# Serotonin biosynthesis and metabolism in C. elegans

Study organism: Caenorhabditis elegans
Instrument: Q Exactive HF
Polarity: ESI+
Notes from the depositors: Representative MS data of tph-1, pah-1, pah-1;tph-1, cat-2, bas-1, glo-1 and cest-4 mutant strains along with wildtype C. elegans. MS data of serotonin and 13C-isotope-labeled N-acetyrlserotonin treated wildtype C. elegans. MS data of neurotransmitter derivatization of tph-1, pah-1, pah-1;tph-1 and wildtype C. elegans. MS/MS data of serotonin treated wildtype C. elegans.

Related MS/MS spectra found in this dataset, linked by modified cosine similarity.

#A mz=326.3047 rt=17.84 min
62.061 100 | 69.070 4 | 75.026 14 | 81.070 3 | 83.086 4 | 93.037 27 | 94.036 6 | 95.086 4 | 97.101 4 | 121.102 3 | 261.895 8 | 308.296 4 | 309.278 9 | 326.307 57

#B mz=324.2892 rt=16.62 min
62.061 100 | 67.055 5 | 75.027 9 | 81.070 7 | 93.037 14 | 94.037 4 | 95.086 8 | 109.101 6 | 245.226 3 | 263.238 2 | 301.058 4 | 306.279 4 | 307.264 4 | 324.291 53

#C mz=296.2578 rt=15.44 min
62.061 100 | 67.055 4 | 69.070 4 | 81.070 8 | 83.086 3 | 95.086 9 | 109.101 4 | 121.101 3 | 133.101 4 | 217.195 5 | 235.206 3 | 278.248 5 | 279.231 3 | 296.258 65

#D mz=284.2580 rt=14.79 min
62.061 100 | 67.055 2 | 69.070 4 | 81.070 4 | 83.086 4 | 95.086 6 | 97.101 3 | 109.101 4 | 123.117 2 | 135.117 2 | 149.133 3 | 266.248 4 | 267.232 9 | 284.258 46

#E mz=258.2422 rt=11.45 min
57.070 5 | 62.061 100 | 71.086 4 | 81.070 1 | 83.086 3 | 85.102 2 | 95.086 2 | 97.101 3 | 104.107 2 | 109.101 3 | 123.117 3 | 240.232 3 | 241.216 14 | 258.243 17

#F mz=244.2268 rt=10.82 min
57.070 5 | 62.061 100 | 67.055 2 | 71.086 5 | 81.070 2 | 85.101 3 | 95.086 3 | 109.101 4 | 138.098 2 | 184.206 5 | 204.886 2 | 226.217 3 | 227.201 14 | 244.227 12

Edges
D = E +C2H2 (26.016)
C = D +C (12.000)
B = D +C3H4 (40.031)
A = D +C3H6 (42.047)
E = F +CH2 (14.015)

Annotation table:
D: Level 3: NAE 15:1 | C17H33NO2 | [M+H]+. The chain is known only by its carbons and double bonds.
E: Fragments are those of a N-acylethanolamine. Mass fits NAE 13:0, C15H31NO2, as [M+H]+.
C: N-acylethanolamine; NAE 16:2; C18H33NO2; [M+H]+.
B: [M+H]+ of NAE 18:2, C20H37NO2. (p = 0.94)
A: [M+H]+ of NAE 18:1, C20H39NO2 (rule-based lipid annotation). Double-bond position and branching are not determined.
F: N-lauroylethanolamine, C14H29NO2, [M+H]+, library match (level 2). SMILES C(CCCC)CCCCCCC(=O)NCCO Shorthand NAE 12:0. Chain isomers are possible.
